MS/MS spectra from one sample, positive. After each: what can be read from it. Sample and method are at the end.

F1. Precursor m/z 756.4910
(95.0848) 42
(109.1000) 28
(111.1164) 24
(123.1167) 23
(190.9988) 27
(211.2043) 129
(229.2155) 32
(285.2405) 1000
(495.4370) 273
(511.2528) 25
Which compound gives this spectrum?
sulfoquinovosyldiacylglycerol; SQDG 14:0_14:0; C37H70O12S; [M+NH4]+. Retention time: 746 s.
Assigned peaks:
- 95.0848 C7H11+
- 211.2043 C14H27O+
- 285.2405 C17H33O3+
- 495.4370 C31H59O4+

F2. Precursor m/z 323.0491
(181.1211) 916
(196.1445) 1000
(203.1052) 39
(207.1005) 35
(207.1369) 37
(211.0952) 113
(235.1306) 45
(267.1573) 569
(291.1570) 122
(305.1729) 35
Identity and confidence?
Unknown. Retention time: 585 s.

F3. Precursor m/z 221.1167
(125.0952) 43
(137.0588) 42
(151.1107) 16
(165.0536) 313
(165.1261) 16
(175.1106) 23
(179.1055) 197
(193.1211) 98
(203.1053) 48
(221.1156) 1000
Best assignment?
Composition C13H17O3+; not identified further. Estimated probability 1.00. Retention time: 580 s.
Assigned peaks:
- 125.0952 C8H13O+
- 137.0588 C8H9O2+
- 151.1107 C10H15O+
- 165.0536 C9H9O3+
- 165.1261 C11H17O+
- 175.1106 C12H15O+
- 179.1055 C11H15O2+
- 193.1211 C12H17O2+
- 203.1053 C13H15O2+
- 221.1156 C13H17O3+ precursor

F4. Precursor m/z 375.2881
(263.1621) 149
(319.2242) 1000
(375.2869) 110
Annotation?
Composition C24H39O3+; not identified further. Estimated probability 0.98. Retention time: 669 s.
Assigned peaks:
- 263.1621 C16H23O3+
- 319.2242 C20H31O3+
- 375.2869 C24H39O3+ precursor

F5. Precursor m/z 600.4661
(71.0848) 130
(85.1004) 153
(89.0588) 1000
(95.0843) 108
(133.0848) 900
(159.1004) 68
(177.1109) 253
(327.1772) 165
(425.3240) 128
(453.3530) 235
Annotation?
C30H62O10, [M+NH4]+: Polidocanol or an isomer (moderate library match). C(CC)CCCCCCCCCOCCOCCOCCOCCOCCOCCOCCOCCOCCO Chain, branch and double-bond positions are not determined. Class: Organooxygen compounds. Retention time: 670 s.
Assigned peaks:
- 71.0848 C5H11+
- 85.1004 C6H13+
- 89.0588 C4H9O2+
- 133.0848 C6H13O3+
- 177.1109 C8H17O4+

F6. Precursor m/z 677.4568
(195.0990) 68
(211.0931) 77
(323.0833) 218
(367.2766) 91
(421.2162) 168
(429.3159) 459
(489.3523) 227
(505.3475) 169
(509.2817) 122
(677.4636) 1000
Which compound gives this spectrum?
Unknown. Retention time: 682 s.

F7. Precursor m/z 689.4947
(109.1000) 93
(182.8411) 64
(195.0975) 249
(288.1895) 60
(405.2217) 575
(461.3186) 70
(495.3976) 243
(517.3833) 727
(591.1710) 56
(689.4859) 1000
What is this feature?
Unassigned. Retention time: 736 s.

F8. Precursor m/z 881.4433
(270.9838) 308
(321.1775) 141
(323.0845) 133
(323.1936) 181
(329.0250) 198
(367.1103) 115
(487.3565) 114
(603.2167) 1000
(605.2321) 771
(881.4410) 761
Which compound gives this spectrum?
No confident match or formula. Retention time: 790 s.

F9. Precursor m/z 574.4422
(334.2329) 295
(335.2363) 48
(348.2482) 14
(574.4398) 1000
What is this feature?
C33H61NNaO5+; most likely C33H61NO5 as [M+Na]+. No structure assigned. Class: Carboxylic acids and derivatives. Estimated probability 0.99. Retention time: 753 s.
Assigned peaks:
- 334.2329 C18H33NNaO3+
- 348.2482 C19H35NNaO3+
- 574.4398 C33H61NNaO5+ precursor
Candidates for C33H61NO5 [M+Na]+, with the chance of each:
- CC(C)CCCCCCCC=CCCC(=O)OC(CCCCCCCCCCC(C)C)CC(=O)NCC(=O)O, p=24%
- 2-[8-[(Z)-pentadec-9-enoyl]oxyhexadecanoylamino]acetic acid, CCCCCC=CCCCCCCCC(=O)OC(CCCCCCCC)CCCCCCC(=O)NCC(=O)O, p=13%
- not listed, p=63%

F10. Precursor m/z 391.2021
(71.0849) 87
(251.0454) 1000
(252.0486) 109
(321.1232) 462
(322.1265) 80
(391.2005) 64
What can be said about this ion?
C22H32O4P+; most likely C22H31O4P as [M+H]+. No structure assigned. Class: Organic phosphoric acids and derivatives. Estimated probability 0.99. Retention time: 609 s.
Assigned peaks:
- 71.0849 C5H11+
- 251.0454 C12H12O4P+
- 321.1232 C17H22O4P+
- 391.2005 C22H32O4P+ precursor
Candidates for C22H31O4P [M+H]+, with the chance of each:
- bis[4-(2-methylbutan-2-yl)phenyl] hydrogen phosphate, CCC(C)(C)c1ccc(OP(=O)(O)Oc2ccc(C(C)(C)CC)cc2)cc1, p=21%
- Isodecyl diphenyl phosphate, CC(C)CCCCCCCOP(=O)(Oc1ccccc1)Oc1ccccc1, p=4%
- not listed, p=75%

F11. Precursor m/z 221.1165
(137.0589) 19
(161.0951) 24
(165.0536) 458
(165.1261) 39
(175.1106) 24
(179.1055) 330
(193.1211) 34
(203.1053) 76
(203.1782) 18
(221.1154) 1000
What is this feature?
Composition C13H17O3+; not identified further. Estimated probability 1.00. Retention time: 579 s.
Assigned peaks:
- 137.0589 C8H9O2+
- 161.0951 C11H13O+
- 165.0536 C9H9O3+
- 165.1261 C11H17O+
- 175.1106 C12H15O+
- 179.1055 C11H15O2+
- 193.1211 C12H17O2+
- 203.1053 C13H15O2+
- 221.1154 C13H17O3+ precursor

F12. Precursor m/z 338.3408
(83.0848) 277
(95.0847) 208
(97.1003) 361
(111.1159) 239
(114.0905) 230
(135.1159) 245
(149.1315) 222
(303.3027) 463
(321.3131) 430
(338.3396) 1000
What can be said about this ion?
C22H43NO, seen as [M+H]+: FA 22:1 amide. The chain is known only by its carbons and double bonds. (fatty acid amide). Retention time: 690 s.
Assigned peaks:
- 83.0848 C6H11+
- 95.0847 C7H11+
- 97.1003 C7H13+
- 111.1159 C8H15+
- 114.0905 C6H12NO+
- 135.1159 C10H15+
- 149.1315 C11H17+
- 303.3027 C22H39+
- 321.3131 C22H41O+
- 338.3396 C22H44NO+ precursor

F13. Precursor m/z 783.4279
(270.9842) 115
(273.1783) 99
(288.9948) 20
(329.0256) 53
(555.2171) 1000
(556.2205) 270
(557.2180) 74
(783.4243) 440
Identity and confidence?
No annotation. Retention time: 746 s.

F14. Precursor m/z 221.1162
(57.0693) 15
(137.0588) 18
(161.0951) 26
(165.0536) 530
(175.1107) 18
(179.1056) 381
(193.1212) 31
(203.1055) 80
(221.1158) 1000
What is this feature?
Composition C13H17O3+; not identified further. Estimated probability 1.00. Retention time: 566 s.
Assigned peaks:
- 161.0951 C11H13O+
- 165.0536 C9H9O3+
- 179.1056 C11H15O2+
- 193.1212 C12H17O2+
- 203.1055 C13H15O2+
- 221.1158 C13H17O3+ precursor

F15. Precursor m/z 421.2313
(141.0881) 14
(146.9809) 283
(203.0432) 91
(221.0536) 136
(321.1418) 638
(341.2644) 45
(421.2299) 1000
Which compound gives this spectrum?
C18H39NaO7P+; most likely C18H39O7P as [M+Na]+. No structure assigned. Class: Organic phosphoric acids and derivatives. Estimated probability 1.00. Retention time: 575 s.
Assigned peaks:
- 146.9809 C2H5NaO4P+
- 203.0432 C6H13NaO4P+
- 221.0536 C6H15NaO5P+
- 321.1418 C12H27NaO6P+
- 341.2644 C18H38NaO4+
- 421.2299 C18H39NaO7P+ precursor
Candidates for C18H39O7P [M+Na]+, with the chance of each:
- Tri(butoxyethyl)phosphate, CCCCOCCOP(=O)(OCCOCCCC)OCCOCCCC, p=17%
- not listed, p=83%

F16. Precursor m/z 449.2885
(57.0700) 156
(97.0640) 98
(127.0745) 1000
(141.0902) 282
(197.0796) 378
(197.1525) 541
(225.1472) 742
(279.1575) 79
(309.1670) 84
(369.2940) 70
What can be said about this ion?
Composition C26H41O6+; not identified further. Estimated probability 0.91. Retention time: 629 s.
Assigned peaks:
- 57.0700 C4H9+
- 97.0640 C6H9O+
- 127.0745 C7H11O2+
- 141.0902 C8H13O2+
- 197.0796 C10H13O4+
- 197.1525 C12H21O2+
- 225.1472 C13H21O3+
- 279.1575 C16H23O4+
- 309.1670 C17H25O5+

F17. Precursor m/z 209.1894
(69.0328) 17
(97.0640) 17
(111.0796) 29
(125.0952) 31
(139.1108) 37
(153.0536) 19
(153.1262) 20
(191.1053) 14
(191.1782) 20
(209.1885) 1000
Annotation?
Composition C14H25O+; not identified further. Estimated probability 1.00. Retention time: 586 s.
Assigned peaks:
- 69.0328 C4H5O+
- 97.0640 C6H9O+
- 111.0796 C7H11O+
- 125.0952 C8H13O+
- 139.1108 C9H15O+
- 153.1262 C10H17O+
- 191.1782 C14H23+
- 209.1885 C14H25O+ precursor

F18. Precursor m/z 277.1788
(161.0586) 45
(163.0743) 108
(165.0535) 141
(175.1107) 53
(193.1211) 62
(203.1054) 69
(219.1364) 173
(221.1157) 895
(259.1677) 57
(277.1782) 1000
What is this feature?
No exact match. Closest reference: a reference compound, CCCCCCCOC(=O)c1ccccc1C ([M+H]+ 235.1693), shifted by +42.0106 (+C2H2O). Likely C17H24O3, observed as [M+H]+. The formula is firmer than the structure. Retention time: 568 s.
Assigned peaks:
- 163.0743 C10H11O2+
- 165.0535 C9H9O3+
- 219.1364 C14H19O2+
- 221.1157 C13H17O3+
- 277.1782 C17H25O3+ precursor

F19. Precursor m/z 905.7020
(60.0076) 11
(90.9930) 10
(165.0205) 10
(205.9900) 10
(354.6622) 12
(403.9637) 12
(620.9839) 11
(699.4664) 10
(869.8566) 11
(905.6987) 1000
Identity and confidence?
Unassigned. Retention time: 695 s.

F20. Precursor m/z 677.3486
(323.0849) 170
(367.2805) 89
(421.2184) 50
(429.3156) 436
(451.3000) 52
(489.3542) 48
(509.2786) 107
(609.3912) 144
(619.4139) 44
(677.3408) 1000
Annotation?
Unassigned. Retention time: 689 s.

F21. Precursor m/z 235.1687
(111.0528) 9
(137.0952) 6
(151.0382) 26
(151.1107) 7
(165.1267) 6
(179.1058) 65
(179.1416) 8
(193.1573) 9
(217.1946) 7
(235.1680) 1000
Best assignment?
Composition C15H23O2+; not identified further. Estimated probability 0.94. Retention time: 601 s.
Assigned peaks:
- 137.0952 C9H13O+
- 151.1107 C10H15O+
- 165.1267 C11H17O+
- 179.1058 C11H15O2+
- 179.1416 C12H19O+
- 193.1573 C13H21O+
- 235.1680 C15H23O2+ precursor

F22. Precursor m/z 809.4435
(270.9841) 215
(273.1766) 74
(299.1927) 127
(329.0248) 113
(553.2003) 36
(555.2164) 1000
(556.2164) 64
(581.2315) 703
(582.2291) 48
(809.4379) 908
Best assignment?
Not annotated. Retention time: 771 s.

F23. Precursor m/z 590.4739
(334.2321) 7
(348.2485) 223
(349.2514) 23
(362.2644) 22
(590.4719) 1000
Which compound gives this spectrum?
C34H65NNaO5+; most likely C34H65NO5 as [M+Na]+. No structure assigned. Class: Carboxylic acids and derivatives. Estimated probability 0.99. Retention time: 822 s.
Assigned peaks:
- 348.2485 C19H35NNaO3+
- 362.2644 C20H37NNaO3+
- 590.4719 C34H65NNaO5+ precursor
Candidates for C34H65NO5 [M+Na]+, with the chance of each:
- CC(C)CCCCCCCCCCCC(=O)OC(CCCCCCCCCCCC(C)C)CC(=O)NCC(=O)O, p=30%
- NAGly 15:0/17:0, CCCCCCCCCCCCCCC(=O)OC(CCCCCCCC)CCCCCCCC(=O)NCC(=O)O, p=19%
- CCCCCCCCCCCCCCC(CC(=O)NCC(=O)O)OC(=O)CCCCCCCCCCCC(C)C, p=6%
- not listed, p=45%

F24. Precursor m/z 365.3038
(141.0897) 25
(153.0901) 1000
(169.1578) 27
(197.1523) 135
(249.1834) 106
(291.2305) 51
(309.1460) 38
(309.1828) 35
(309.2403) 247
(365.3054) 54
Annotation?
Composition C23H41O3+; not identified further. Estimated probability 0.94. Retention time: 636 s.
Assigned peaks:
- 153.0901 C9H13O2+
- 197.1523 C12H21O2+
- 249.1834 C16H25O2+
- 291.2305 C19H31O2+
- 309.2403 C19H33O3+
- 365.3054 C23H41O3+ precursor

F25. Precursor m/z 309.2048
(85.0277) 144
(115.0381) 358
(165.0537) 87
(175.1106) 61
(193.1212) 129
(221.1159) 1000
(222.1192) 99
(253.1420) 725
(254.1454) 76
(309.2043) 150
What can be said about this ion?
C18H29O4+; most likely C18H28O4 as [M+H]+. No structure assigned. Estimated probability 0.94. Retention time: 560 s.
Assigned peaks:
- 85.0277 C4H5O2+
- 115.0381 C5H7O3+
- 165.0537 C9H9O3+
- 175.1106 C12H15O+
- 193.1212 C12H17O2+
- 221.1159 C13H17O3+
- 253.1420 C14H21O4+
- 309.2043 C18H29O4+ precursor

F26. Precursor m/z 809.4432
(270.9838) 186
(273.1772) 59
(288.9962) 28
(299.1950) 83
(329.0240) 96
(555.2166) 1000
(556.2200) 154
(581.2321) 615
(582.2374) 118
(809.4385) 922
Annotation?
Unknown. Retention time: 755 s.

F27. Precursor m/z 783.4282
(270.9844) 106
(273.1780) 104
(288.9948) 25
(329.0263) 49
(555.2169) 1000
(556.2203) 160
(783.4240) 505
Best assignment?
Not annotated. Retention time: 772 s.

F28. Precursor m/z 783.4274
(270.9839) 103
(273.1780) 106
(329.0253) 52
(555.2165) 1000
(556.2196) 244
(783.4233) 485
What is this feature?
Unknown. Retention time: 760 s.

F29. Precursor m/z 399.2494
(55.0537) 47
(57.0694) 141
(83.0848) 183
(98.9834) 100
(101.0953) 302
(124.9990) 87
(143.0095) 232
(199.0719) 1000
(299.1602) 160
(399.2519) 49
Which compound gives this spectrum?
C18H39O7P, seen as [M+H]+. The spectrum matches Tri(butoxyethyl)phosphate, CCCCOCCOP(=O)(OCCOCCCC)OCCOCCCC (MSI level 2). No standard was run, so an isomer is possible. Class: Organic acids and derivatives / Organic phosphoric acids and derivatives. Retention time: 575 s.
Assigned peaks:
- 57.0694 C4H9+
- 83.0848 C6H11+
- 98.9834 H4O4P+
- 101.0953 C6H13O+
- 124.9990 C2H6O4P+
- 143.0095 C2H8O5P+
- 199.0719 C6H16O5P+
- 299.1602 C12H28O6P+
- 399.2519 C18H40O7P+ precursor

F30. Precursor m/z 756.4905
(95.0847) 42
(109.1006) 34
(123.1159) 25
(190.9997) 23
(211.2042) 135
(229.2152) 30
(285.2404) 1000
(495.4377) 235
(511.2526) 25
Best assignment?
Fragments are those of a sulfoquinovosyldiacylglycerol. Mass fits SQDG 14:0_14:0, C37H70O12S, as [M+NH4]+. Retention time: 748 s.
Assigned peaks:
- 95.0847 C7H11+
- 211.2042 C14H27O+
- 285.2404 C17H33O3+
- 495.4377 C31H59O4+

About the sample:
Source given for the study: environmental samples
Instrument: LTQ Orbitrap Elite
Material: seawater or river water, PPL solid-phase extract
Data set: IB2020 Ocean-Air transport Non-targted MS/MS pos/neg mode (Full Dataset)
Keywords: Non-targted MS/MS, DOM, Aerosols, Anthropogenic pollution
